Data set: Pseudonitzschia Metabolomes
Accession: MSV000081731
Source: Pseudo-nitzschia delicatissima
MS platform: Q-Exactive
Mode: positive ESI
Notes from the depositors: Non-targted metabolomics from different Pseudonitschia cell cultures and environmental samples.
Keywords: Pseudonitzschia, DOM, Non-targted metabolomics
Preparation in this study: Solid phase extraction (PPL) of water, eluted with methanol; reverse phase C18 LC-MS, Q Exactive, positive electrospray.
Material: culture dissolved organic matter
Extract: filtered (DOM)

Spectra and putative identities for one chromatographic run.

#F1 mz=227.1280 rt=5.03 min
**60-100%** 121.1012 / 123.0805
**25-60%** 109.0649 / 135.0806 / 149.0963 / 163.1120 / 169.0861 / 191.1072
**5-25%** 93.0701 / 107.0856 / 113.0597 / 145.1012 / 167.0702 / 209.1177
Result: Composition C12H19O4+; not identified further.
Peak formulas, by exact mass: 209.1177 = C12H17O3+ (loss of H2O); 191.1072 = C12H15O2+ (loss of 2 H2O); 169.0861 = C9H13O3+ (loss of C3H6O); 167.0702 = C9H11O3+ (loss of C3H8O); 163.1120 = C11H15O+ (loss of CH2O2 + H2O); 149.0963 = C10H13O+ (loss of C2H6O3); 145.1012 = C11H13+ (loss of CH6O4); 135.0806 = C9H11O+ (loss of C3H8O3); 123.0805 = C8H11O+ (loss of C4H8O3); 121.1012 = C9H13+ (loss of C3H6O4); 113.0597 = C6H9O2+ (loss of C6H10O2); 109.0649 = C7H9O+ (loss of C5H10O3); 107.0856 = C8H11+ (loss of C4H8O4); 93.0701 = C7H9+ (loss of C5H10O4)

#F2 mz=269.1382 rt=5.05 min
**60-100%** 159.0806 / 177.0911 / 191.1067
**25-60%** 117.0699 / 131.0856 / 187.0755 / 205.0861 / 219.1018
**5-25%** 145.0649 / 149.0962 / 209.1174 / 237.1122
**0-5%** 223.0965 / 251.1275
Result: Composition C14H21O5+; not identified further.
Peak formulas, by exact mass: 251.1275 = C14H19O4+ (loss of H2O); 237.1122 = C13H17O4+ (loss of CH4O); 223.0965 = C12H15O4+ (loss of C2H6O); 219.1018 = C13H15O3+ (loss of CH6O2); 209.1174 = C12H17O3+ (loss of C2H4O2); 205.0861 = C12H13O3+ (loss of C2H8O2); 191.1067 = C12H15O2+ (loss of C2H6O3); 187.0755 = C12H11O2+ (loss of C2H10O3); 177.0911 = C11H13O2+ (loss of C3H8O3); 159.0806 = C11H11O+ (loss of C3H10O4); 149.0962 = C10H13O+ (loss of C4H8O4); 145.0649 = C10H9O+ (loss of C4H12O4); 131.0856 = C10H11+ (loss of C4H10O5); 117.0699 = C9H9+ (loss of C5H12O5)

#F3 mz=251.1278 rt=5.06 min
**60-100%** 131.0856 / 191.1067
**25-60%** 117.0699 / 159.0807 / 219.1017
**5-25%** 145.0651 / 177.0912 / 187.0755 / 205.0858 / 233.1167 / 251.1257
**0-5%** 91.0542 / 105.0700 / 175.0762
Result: Composition C14H19O4+; not identified further.
Peak formulas, by exact mass: 251.1257 = C14H19O4+ (precursor); 233.1167 = C14H17O3+ (loss of H2O); 219.1017 = C13H15O3+ (loss of CH4O); 205.0858 = C12H13O3+ (loss of C2H6O); 191.1067 = C12H15O2+ (loss of C2H4O2); 187.0755 = C12H11O2+ (loss of C2H8O2); 177.0912 = C11H13O2+ (loss of C3H6O2); 175.0762 = C11H11O2+ (loss of C3H8O2); 159.0807 = C11H11O+ (loss of C3H8O3); 145.0651 = C10H9O+ (loss of C4H10O3); 131.0856 = C10H11+ (loss of C4H8O4); 117.0699 = C9H9+ (loss of C5H10O4); 91.0542 = C7H7+ (loss of C7H12O4)

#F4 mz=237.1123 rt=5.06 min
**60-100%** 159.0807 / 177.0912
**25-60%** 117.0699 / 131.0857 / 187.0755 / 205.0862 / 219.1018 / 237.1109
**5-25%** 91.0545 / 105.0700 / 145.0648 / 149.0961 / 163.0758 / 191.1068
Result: Composition C13H17O4+; not identified further. May be an in-source fragment of F2.
Peak formulas, by exact mass: 237.1109 = C13H17O4+ (precursor); 219.1018 = C13H15O3+ (loss of H2O); 205.0862 = C12H13O3+ (loss of CH4O); 191.1068 = C12H15O2+ (loss of CH2O2); 187.0755 = C12H11O2+ (loss of CH6O2); 177.0912 = C11H13O2+ (loss of C2H4O2); 163.0758 = C10H11O2+ (loss of C3H6O2); 159.0807 = C11H11O+ (loss of C2H6O3); 149.0961 = C10H13O+ (loss of C3H4O3); 145.0648 = C10H9O+ (loss of C3H8O3); 131.0857 = C10H11+ (loss of C3H6O4); 117.0699 = C9H9+ (loss of C4H8O4); 105.0700 = C8H9+ (loss of C5H8O4); 91.0545 = C7H7+ (loss of C6H10O4)

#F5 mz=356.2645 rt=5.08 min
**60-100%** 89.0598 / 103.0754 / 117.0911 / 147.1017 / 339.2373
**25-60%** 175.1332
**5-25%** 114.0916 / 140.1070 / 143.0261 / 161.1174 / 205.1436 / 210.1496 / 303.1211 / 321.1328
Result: Likely formula C16H34O7 ([M+NH4]+, ion C16H38NO7+). Likely class: Organooxygen compounds.
Peak formulas, by exact mass: 339.2373 = C16H35O7+ (loss of NH3); 175.1332 = C9H19O3+ (loss of C7H19NO4); 161.1174 = C8H17O3+ (loss of C8H21NO4); 147.1017 = C7H15O3+; 117.0911 = C6H13O2+; 103.0754 = C5H11O2+; 89.0598 = C4H9O2+
Possible structures for C16H34O7 [M+NH4]+ (probability): OCCCOCCCOCCCOCCCOCCOCCO (in silico): 7%; CC(O)COC(C)COC(C)COC(C)COCCOCCO: 4%; something else: 89%

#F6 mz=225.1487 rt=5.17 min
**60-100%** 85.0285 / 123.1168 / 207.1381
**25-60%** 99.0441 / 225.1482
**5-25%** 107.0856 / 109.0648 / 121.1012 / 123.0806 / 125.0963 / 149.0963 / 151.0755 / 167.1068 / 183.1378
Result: Composition C13H21O3+; not identified further.
Peak formulas, by exact mass: 225.1482 = C13H21O3+ (precursor); 207.1381 = C13H19O2+ (loss of H2O); 183.1378 = C11H19O2+ (loss of C2H2O); 167.1068 = C10H15O2+ (loss of C3H6O); 151.0755 = C9H11O2+ (loss of C4H10O); 149.0963 = C10H13O+ (loss of C3H8O2); 125.0963 = C8H13O+ (loss of C5H8O2); 123.1168 = C9H15+ (loss of C4H6O3); 123.0806 = C8H11O+ (loss of C5H10O2); 121.1012 = C9H13+ (loss of C4H8O3); 109.0648 = C7H9O+ (loss of C6H12O2); 107.0856 = C8H11+ (loss of C5H10O3); 99.0441 = C5H7O2+ (loss of C8H14O); 85.0285 = C4H5O2+ (loss of C9H16O)

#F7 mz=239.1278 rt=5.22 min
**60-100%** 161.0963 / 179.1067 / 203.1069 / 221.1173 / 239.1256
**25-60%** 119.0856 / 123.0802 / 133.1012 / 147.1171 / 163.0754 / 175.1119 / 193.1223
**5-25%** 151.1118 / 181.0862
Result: Unassigned.

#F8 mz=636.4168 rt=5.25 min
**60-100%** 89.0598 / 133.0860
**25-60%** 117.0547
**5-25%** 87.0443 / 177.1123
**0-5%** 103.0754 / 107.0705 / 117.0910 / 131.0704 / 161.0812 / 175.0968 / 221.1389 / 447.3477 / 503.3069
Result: Likely formula C28H58O14 ([M+NH4]+, ion C28H62NO14+). Likely class: Organooxygen compounds.
Peak formulas, by exact mass: 503.3069 = C22H47O12+ (loss of C6H15NO2); 177.1123 = C8H17O4+; 161.0812 = C7H13O4+; 133.0860 = C6H13O3+; 117.0547 = C5H9O3+; 89.0598 = C4H9O2+; 87.0443 = C4H7O2+
Possible structures for C28H58O14 [M+NH4]+ (probability): CCOCCOCCOCCOCCOCCOCCOCCOCCOCCOCCOCCOCCOCCO: 19%; OCCOCCOCCOCCOCCOCCOCCCCOCCOCCOCCOCCOCCOCCO (in silico): 13%; something else: 68%

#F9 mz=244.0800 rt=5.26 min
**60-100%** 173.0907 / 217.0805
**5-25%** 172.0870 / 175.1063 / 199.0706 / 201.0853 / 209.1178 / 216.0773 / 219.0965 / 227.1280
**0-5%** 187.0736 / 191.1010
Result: Not annotated.

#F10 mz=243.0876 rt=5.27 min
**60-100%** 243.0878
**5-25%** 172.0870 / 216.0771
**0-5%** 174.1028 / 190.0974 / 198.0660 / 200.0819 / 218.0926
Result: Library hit: lumichrome; C12H10N4O2; [M+H]+; c1(=O)[nH]c(=O)c2nc3cc(C)c(C)cc3nc2[nH]1. Belongs to Organoheterocyclic compounds / Pteridines and derivatives.
Peak formulas, by exact mass: 243.0878 = C12H11N4O2+ (precursor); 216.0771 = C11H10N3O2+ (loss of HCN); 200.0819 = C11H10N3O+ (loss of HNCO); 198.0660 = C11H8N3O+ (loss of CH3NO); 172.0870 = C10H10N3+ (loss of C2HNO2)

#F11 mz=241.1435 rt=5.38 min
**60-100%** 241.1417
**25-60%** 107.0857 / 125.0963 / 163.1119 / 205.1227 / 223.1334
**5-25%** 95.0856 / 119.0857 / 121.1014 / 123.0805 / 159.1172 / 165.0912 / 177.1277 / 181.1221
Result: Unknown.

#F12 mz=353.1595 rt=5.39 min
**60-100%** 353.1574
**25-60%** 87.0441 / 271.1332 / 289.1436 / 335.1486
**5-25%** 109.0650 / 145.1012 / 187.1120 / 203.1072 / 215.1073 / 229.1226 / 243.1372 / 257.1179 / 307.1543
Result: Not annotated.

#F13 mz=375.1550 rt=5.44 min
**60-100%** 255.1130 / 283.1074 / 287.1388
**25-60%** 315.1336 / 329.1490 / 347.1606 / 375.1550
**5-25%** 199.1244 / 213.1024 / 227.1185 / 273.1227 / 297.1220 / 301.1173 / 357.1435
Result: Likely formula C19H22N2O6 ([M+H]+, ion C19H23N2O6+).
Peak formulas, by exact mass: 375.1550 = C19H23N2O6+ (precursor); 357.1435 = C19H21N2O5+ (loss of H2O); 347.1606 = C18H23N2O5+ (loss of CO); 329.1490 = C18H21N2O4+ (loss of CH2O2); 315.1336 = C17H19N2O4+ (loss of C2H4O2); 301.1173 = C16H17N2O4+ (loss of C3H6O2); 287.1388 = C16H19N2O3+ (loss of C3H4O3); 283.1074 = C16H15N2O3+ (loss of C3H8O3); 273.1227 = C15H17N2O3+ (loss of C4H6O3); 255.1130 = C15H15N2O2+ (loss of C4H8O4); 227.1185 = C14H15N2O+ (loss of C5H8O5); 213.1024 = C13H13N2O+ (loss of C6H10O5)
Possible structures for C19H22N2O6 [M+H]+ (probability): COC(=O)CCc1c(C=O)[nH]c(C=C2NC(=O)C(CCC(=O)O)=C2C)c1C (in silico): 8%; Cc1c(C=O)[nH]c(Cc2[nH]c(C=O)c(C)c2CCC(=O)O)c1CCC(=O)O: 4%; COC(=O)CCc1c(C=C2NC(=O)C(C)=C2CCC(=O)O)[nH]c(C=O)c1C (in silico): 3%; COC(=O)CCC1=C(C)C(=O)NC1=Cc1[nH]c(C=O)c(C)c1CCC(=O)O (in silico): 3%; something else: 82%

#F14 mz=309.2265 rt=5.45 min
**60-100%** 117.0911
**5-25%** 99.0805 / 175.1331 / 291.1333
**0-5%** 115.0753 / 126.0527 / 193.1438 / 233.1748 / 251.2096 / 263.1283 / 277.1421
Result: Likely formula C15H32O6 ([M+H]+, ion C15H33O6+). Likely class: Organooxygen compounds.
Peak formulas, by exact mass: 175.1331 = C9H19O3+ (loss of C6H14O3); 117.0911 = C6H13O2+ (loss of C9H20O4); 99.0805 = C6H11O+
Possible structures for C15H32O6 [M+H]+ (probability): PPG (5), CC(O)COC(C)COC(C)COC(C)COC(C)CO: 20%; OCCCOCCCOCCCOCCCOCCCO: 10%; CC(O)COCC(C)OC(C)COCC(C)OC(C)CO: 8%; CC(O)COC(C)COCC(C)OCC(C)OCC(C)O: 5%; CC(O)COCC(C)OCC(C)OCC(C)OCC(C)O (in silico): 3%; something else: 54%

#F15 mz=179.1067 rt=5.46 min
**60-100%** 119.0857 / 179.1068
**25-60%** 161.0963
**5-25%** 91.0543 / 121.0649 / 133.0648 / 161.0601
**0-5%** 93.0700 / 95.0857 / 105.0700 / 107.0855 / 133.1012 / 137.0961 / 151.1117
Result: Composition C11H15O2+; not identified further.
Peak formulas, by exact mass: 179.1068 = C11H15O2+ (precursor); 161.0963 = C11H13O+ (loss of H2O); 137.0961 = C9H13O+ (loss of C2H2O); 133.1012 = C10H13+ (loss of CH2O2); 133.0648 = C9H9O+ (loss of C2H6O); 121.0649 = C8H9O+ (loss of C3H6O); 119.0857 = C9H11+ (loss of C2H4O2); 91.0543 = C7H7+ (loss of C4H8O2)

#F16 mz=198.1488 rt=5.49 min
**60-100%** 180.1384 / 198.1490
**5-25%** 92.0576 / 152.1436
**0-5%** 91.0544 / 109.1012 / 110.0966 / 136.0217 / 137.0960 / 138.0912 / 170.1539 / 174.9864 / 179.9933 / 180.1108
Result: Composition C11H20NO2+; not identified further.
Peak formulas, by exact mass: 198.1490 = C11H20NO2+ (precursor); 180.1384 = C11H18NO+ (loss of H2O); 170.1539 = C10H20NO+ (loss of CO); 152.1436 = C10H18N+ (loss of CH2O2); 138.0912 = C8H12NO+ (loss of C3H8O); 137.0960 = C9H13O+ (loss of C2H7NO); 110.0966 = C7H12N+ (loss of C4H8O2); 109.1012 = C8H13+ (loss of C3H7NO2); 91.0544 = C7H7+ (loss of C4H13NO2)

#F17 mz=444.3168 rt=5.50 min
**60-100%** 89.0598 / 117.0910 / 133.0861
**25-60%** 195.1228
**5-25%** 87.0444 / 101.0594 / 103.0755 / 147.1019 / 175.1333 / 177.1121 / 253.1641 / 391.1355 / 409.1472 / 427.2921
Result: Likely formula C20H42O9 ([M+NH4]+, ion C20H46NO9+). Likely class: Organooxygen compounds.
Peak formulas, by exact mass: 427.2921 = C20H43O9+ (loss of NH3); 253.1641 = C11H25O6+ (loss of C9H21NO3); 195.1228 = C8H19O5+; 177.1121 = C8H17O4+; 175.1333 = C9H19O3+; 147.1019 = C7H15O3+; 133.0861 = C6H13O3+; 117.0910 = C6H13O2+; 103.0755 = C5H11O2+; 101.0594 = C5H9O2+; 89.0598 = C4H9O2+; 87.0444 = C4H7O2+
Possible structures for C20H42O9 [M+NH4]+ (probability): CC(CO)OCC(C)OCC(C)OCC(C)OCCOCCOCCOCCO (in silico): 15%; CC(O)COC(C)COC(C)COC(C)COCCOCCOCCOCCO (in silico): 4%; something else: 81%

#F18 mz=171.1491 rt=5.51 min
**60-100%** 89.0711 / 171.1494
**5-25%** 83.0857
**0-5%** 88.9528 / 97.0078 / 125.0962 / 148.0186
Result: Likely formula C9H18N2O ([M+H]+, ion C9H19N2O+).
Peak formulas, by exact mass: 171.1494 = C9H19N2O+ (precursor); 89.0711 = C3H9N2O+ (loss of C6H10); 83.0857 = C6H11+ (loss of C3H8N2O)
Possible structures for C9H18N2O [M+H]+ (probability): 2-amino-N-cyclohexylpropanamide, CC(N)C(=O)NC1CCCCC1: 8%; 2-(methylamino)-N-(1-methylcyclopentyl)acetamide, CNCC(=O)NC1(C)CCCC1: 4%; 1-Cyclohexyl-3-ethylurea, CCNC(=O)NC1CCCCC1: 4%; something else: 84%

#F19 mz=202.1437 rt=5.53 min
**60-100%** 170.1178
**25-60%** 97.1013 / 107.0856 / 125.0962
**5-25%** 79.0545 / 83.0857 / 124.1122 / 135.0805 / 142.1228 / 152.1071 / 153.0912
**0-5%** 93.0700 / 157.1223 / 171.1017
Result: Composition C10H20NO3+; not identified further. Likely class: Fatty Acyls.
Peak formulas, by exact mass: 171.1017 = C9H15O3+ (loss of CH5N); 170.1178 = C9H16NO2+ (loss of CH4O); 153.0912 = C9H13O2+ (loss of CH7NO); 152.1071 = C9H14NO+ (loss of CH6O2); 142.1228 = C8H16NO+ (loss of C2H4O2); 135.0805 = C9H11O+ (loss of CH9NO2); 125.0962 = C8H13O+ (loss of C2H7NO2); 124.1122 = C8H14N+ (loss of C2H6O3); 107.0856 = C8H11+ (loss of C2H9NO3); 97.1013 = C7H13+ (loss of C3H7NO3); 93.0700 = C7H9+ (loss of C3H11NO3); 83.0857 = C6H11+ (loss of C4H9NO3); 79.0545 = C6H7+ (loss of C4H13NO3)

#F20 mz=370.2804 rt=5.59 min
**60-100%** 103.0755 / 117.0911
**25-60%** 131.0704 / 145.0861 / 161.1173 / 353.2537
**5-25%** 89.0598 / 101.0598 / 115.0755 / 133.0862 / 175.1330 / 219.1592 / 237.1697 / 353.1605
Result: Likely formula C17H36O7 ([M+NH4]+, ion C17H40NO7+). Likely class: Organooxygen compounds.
Peak formulas, by exact mass: 353.2537 = C17H37O7+ (loss of NH3); 237.1697 = C11H25O5+ (loss of C6H15NO2); 175.1330 = C9H19O3+ (loss of C8H21NO4); 161.1173 = C8H17O3+; 145.0861 = C7H13O3+; 133.0862 = C6H13O3+; 131.0704 = C6H11O3+; 117.0911 = C6H13O2+; 115.0755 = C6H11O2+; 103.0755 = C5H11O2+; 101.0598 = C5H9O2+; 89.0598 = C4H9O2+
Possible structures for C17H36O7 [M+NH4]+ (probability): CC(O)COC(C)COC(C)COC(C)COC(C)COCCO (in silico): 7%; OCCCOCCCOCCCOCCCOCCOCCCO (in silico): 3%; something else: 90%

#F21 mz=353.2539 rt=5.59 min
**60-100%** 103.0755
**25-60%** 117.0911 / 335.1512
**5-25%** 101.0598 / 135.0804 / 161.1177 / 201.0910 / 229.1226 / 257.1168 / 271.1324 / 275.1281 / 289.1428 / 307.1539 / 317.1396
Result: Likely formula C17H36O7 ([M+H]+, ion C17H37O7+).
Peak formulas, by exact mass: 161.1177 = C8H17O3+ (loss of C9H20O4); 135.0804 = C9H11O+; 117.0911 = C6H13O2+; 103.0755 = C5H11O2+; 101.0598 = C5H9O2+

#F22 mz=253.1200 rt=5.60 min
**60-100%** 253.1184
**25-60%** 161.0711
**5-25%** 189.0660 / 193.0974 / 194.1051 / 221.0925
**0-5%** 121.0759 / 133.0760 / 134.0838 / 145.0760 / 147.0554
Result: Likely formula C12H16N2O4 ([M+H]+, ion C12H17N2O4+).
Peak formulas, by exact mass: 253.1184 = C12H17N2O4+ (precursor); 221.0925 = C11H13N2O3+ (loss of CH4O); 194.1051 = C10H14N2O2+•; 193.0974 = C10H13N2O2+ (loss of C2H4O2); 189.0660 = C10H9N2O2+ (loss of C2H8O2); 161.0711 = C9H9N2O+ (loss of C3H8O3); 147.0554 = C8H7N2O+ (loss of C4H10O3); 133.0760 = C8H9N2+ (loss of C4H8O4)
Possible structures for C12H16N2O4 [M+H]+ (probability): methyl 3-[5-(3-methoxy-3-oxopropyl)pyrazin-2-yl]propanoate, COC(=O)CCc1cnc(CCC(=O)OC)cn1: 11%; something else: 89%

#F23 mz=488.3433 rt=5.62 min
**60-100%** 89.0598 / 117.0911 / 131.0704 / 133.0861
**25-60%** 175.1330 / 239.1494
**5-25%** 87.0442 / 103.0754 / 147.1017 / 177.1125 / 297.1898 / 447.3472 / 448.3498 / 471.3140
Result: Likely formula C22H46O10 ([M+NH4]+, ion C22H50NO10+). Likely class: Organooxygen compounds.
Peak formulas, by exact mass: 297.1898 = C13H29O7+ (loss of C9H21NO3); 239.1494 = C10H23O6+; 177.1125 = C8H17O4+; 175.1330 = C9H19O3+; 147.1017 = C7H15O3+; 133.0861 = C6H13O3+; 131.0704 = C6H11O3+; 117.0911 = C6H13O2+; 103.0754 = C5H11O2+; 89.0598 = C4H9O2+; 87.0442 = C4H7O2+
Possible structures for C22H46O10 [M+NH4]+ (probability): CC(CO)OCC(C)OCC(C)OCC(C)OCCOCCOCCOCCOCCO (in silico): 16%; CC(O)COC(C)COC(C)COC(C)COCCOCCOCCOCCOCCO (in silico): 3%; something else: 81%

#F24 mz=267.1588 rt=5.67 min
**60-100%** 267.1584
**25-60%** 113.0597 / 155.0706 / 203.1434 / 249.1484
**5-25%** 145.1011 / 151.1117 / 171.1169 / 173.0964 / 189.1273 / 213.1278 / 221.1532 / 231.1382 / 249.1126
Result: Composition C15H23O4+; not identified further.
Peak formulas, by exact mass: 267.1584 = C15H23O4+ (precursor); 249.1484 = C15H21O3+ (loss of H2O); 231.1382 = C15H19O2+ (loss of 2 H2O); 221.1532 = C14H21O2+ (loss of CH2O2); 213.1278 = C15H17O+ (loss of 3 H2O); 203.1434 = C14H19O+ (loss of CH2O2 + H2O); 189.1273 = C13H17O+ (loss of C2H6O3); 173.0964 = C12H13O+ (loss of C3H10O3); 171.1169 = C13H15+ (loss of C2H8O4); 155.0706 = C8H11O3+ (loss of C7H12O); 151.1117 = C10H15O+ (loss of C5H8O3); 145.1011 = C11H13+ (loss of C4H10O4); 113.0597 = C6H9O2+ (loss of C9H14O2)

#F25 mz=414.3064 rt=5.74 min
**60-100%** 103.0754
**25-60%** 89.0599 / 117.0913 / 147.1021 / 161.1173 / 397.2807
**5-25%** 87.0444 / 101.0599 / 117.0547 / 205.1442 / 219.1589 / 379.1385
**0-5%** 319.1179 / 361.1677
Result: Likely formula C19H40O8 ([M+NH4]+, ion C19H44NO8+). Likely class: Organooxygen compounds.
Peak formulas, by exact mass: 397.2807 = C19H41O8+ (loss of NH3); 219.1589 = C11H23O4+ (loss of C8H21NO4); 205.1442 = C10H21O4+; 161.1173 = C8H17O3+; 147.1021 = C7H15O3+; 117.0913 = C6H13O2+; 117.0547 = C5H9O3+; 103.0754 = C5H11O2+; 101.0599 = C5H9O2+; 89.0599 = C4H9O2+; 87.0444 = C4H7O2+

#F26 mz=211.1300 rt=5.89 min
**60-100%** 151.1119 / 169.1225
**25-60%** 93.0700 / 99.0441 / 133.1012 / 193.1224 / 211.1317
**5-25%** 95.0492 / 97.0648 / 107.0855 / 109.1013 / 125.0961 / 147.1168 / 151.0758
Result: Composition C12H19O3+; not identified further.
Peak formulas, by exact mass: 211.1317 = C12H19O3+ (precursor); 193.1224 = C12H17O2+ (loss of H2O); 169.1225 = C10H17O2+ (loss of C2H2O); 151.1119 = C10H15O+ (loss of C2H4O2); 151.0758 = C9H11O2+ (loss of C3H8O); 147.1168 = C11H15+ (loss of CH2O2 + H2O); 133.1012 = C10H13+ (loss of C2H6O3); 125.0961 = C8H13O+ (loss of C4H6O2); 109.1013 = C8H13+ (loss of C4H6O3); 107.0855 = C8H11+ (loss of C4H8O3); 99.0441 = C5H7O2+ (loss of C7H12O); 97.0648 = C6H9O+ (loss of C6H10O2); 95.0492 = C6H7O+ (loss of C6H12O2); 93.0700 = C7H9+ (loss of C5H10O3)

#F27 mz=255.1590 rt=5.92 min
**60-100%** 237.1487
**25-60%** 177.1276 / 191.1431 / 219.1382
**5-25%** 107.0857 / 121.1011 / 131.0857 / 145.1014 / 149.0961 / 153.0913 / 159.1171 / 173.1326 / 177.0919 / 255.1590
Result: Likely formula C14H22O4 ([M+H]+, ion C14H23O4+).
Peak formulas, by exact mass: 255.1590 = C14H23O4+ (precursor); 237.1487 = C14H21O3+ (loss of H2O); 219.1382 = C14H19O2+ (loss of 2 H2O); 191.1431 = C13H19O+ (loss of CH2O2 + H2O); 177.1276 = C12H17O+ (loss of C2H6O3); 177.0919 = C11H13O2+ (loss of C3H10O2); 173.1326 = C13H17+ (loss of CH6O4); 159.1171 = C12H15+ (loss of C2H8O4); 153.0913 = C9H13O2+ (loss of C5H10O2); 149.0961 = C10H13O+ (loss of C4H10O3); 145.1014 = C11H13+ (loss of C3H10O4); 131.0857 = C10H11+ (loss of C4H12O4); 121.1011 = C9H13+ (loss of C5H10O4); 107.0857 = C8H11+ (loss of C6H12O4)

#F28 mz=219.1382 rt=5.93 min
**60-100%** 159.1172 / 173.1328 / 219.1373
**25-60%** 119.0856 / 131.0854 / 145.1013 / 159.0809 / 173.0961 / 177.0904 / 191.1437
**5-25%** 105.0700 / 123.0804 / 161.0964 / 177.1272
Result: Composition C14H19O2+; not identified further.
Peak formulas, by exact mass: 219.1373 = C14H19O2+ (precursor); 191.1437 = C13H19O+ (loss of CO); 177.1272 = C12H17O+ (loss of C2H2O); 177.0904 = C11H13O2+ (loss of C3H6); 173.1328 = C13H17+ (loss of CH2O2); 173.0961 = C12H13O+ (loss of C2H6O); 161.0964 = C11H13O+ (loss of C3H6O); 159.1172 = C12H15+ (loss of C2H4O2); 159.0809 = C11H11O+ (loss of C3H8O); 145.1013 = C11H13+ (loss of C3H6O2); 131.0854 = C10H11+ (loss of C4H8O2); 123.0804 = C8H11O+ (loss of C6H8O); 119.0856 = C9H11+ (loss of C5H8O2); 105.0700 = C8H9+ (loss of C6H10O2)

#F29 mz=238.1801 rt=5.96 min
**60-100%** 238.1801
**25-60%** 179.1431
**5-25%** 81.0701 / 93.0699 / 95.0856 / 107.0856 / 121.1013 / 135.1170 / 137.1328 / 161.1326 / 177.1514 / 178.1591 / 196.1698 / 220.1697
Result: Composition C14H24NO2+; not identified further.
Peak formulas, by exact mass: 238.1801 = C14H24NO2+ (precursor); 220.1697 = C14H22NO+ (loss of H2O); 196.1698 = C12H22NO+ (loss of C2H2O); 179.1431 = C12H19O+ (loss of C2H5NO); 178.1591 = C12H20N+ (loss of C2H4O2); 177.1514 = C12H19N+•; 161.1326 = C12H17+ (loss of C2H7NO2); 137.1328 = C10H17+ (loss of C4H7NO2); 135.1170 = C10H15+ (loss of C4H9NO2); 121.1013 = C9H13+ (loss of C5H11NO2); 107.0856 = C8H11+ (loss of C6H13NO2); 95.0856 = C7H11+ (loss of C7H13NO2); 93.0699 = C7H9+ (loss of C7H15NO2); 81.0701 = C6H9+ (loss of C8H15NO2)

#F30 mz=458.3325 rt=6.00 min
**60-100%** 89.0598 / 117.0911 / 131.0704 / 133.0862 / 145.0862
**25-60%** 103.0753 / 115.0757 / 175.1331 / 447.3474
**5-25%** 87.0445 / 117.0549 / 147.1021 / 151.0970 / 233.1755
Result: Likely formula C21H44O9 ([M+NH4]+, ion C21H48NO9+). Likely class: Organooxygen compounds.
Peak formulas, by exact mass: 233.1755 = C12H25O4+; 175.1331 = C9H19O3+; 151.0970 = C6H15O4+; 147.1021 = C7H15O3+; 145.0862 = C7H13O3+; 133.0862 = C6H13O3+; 131.0704 = C6H11O3+; 117.0911 = C6H13O2+; 117.0549 = C5H9O3+; 115.0757 = C6H11O2+; 103.0753 = C5H11O2+; 89.0598 = C4H9O2+; 87.0445 = C4H7O2+

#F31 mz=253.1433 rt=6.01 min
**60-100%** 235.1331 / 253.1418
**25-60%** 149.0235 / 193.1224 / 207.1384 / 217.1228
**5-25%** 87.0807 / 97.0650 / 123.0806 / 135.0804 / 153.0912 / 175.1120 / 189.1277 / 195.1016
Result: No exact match. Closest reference: artemisinin, CC1CCC2C(C)C(=O)OC3OC4(C)CCC1C32OO4 ([M+H-H2O]+ 265.1434), shifted by -12.0000 (-C). 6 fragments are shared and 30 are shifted. Ion formula C14H21O4+. The scaffold is a hypothesis.
Peak formulas, by exact mass: 253.1418 = C14H21O4+ (precursor); 235.1331 = C14H19O3+ (loss of H2O); 217.1228 = C14H17O2+ (loss of 2 H2O); 207.1384 = C13H19O2+ (loss of CH2O2); 195.1016 = C11H15O3+ (loss of C3H6O); 193.1224 = C12H17O2+ (loss of C2H4O2); 189.1277 = C13H17O+ (loss of CH2O2 + H2O); 175.1120 = C12H15O+ (loss of C2H6O3); 153.0912 = C9H13O2+ (loss of C5H8O2); 135.0804 = C9H11O+ (loss of C5H10O3); 123.0806 = C8H11O+ (loss of C6H10O3); 97.0650 = C6H9O+ (loss of C8H12O3)

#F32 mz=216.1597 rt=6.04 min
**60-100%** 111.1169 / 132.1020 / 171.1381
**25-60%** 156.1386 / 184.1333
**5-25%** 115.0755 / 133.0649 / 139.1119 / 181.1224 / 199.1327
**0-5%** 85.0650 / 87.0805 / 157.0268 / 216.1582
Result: Likely formula C11H21NO3 ([M+H]+, ion C11H22NO3+).
Peak formulas, by exact mass: 216.1582 = C11H22NO3+ (precursor); 199.1327 = C11H19O3+ (loss of NH3); 184.1333 = C10H18NO2+ (loss of CH4O); 181.1224 = C11H17O2+ (loss of H2O + NH3); 171.1381 = C10H19O2+ (loss of CH3NO); 156.1386 = C9H18NO+ (loss of C2H4O2); 139.1119 = C9H15O+ (loss of C2H7NO2); 132.1020 = C6H14NO2+ (loss of C5H8O); 115.0755 = C6H11O2+ (loss of C5H11NO); 111.1169 = C8H15+ (loss of C3H7NO3); 85.0650 = C5H9O+ (loss of C6H13NO2)

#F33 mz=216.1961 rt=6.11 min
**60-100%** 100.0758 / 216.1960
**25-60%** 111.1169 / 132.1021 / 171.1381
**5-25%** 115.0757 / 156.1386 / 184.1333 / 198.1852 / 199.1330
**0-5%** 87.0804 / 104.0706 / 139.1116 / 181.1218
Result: Composition C12H26NO2+; not identified further.
Peak formulas, by exact mass: 216.1960 = C12H26NO2+ (precursor); 198.1852 = C12H24NO+ (loss of H2O); 171.1381 = C10H19O2+ (loss of C2H7N); 156.1386 = C9H18NO+ (loss of C3H8O); 132.1021 = C6H14NO2+ (loss of C6H12); 115.0757 = C6H11O2+ (loss of C6H15N); 111.1169 = C8H15+ (loss of C4H11NO2); 100.0758 = C5H10NO+ (loss of C7H16O)
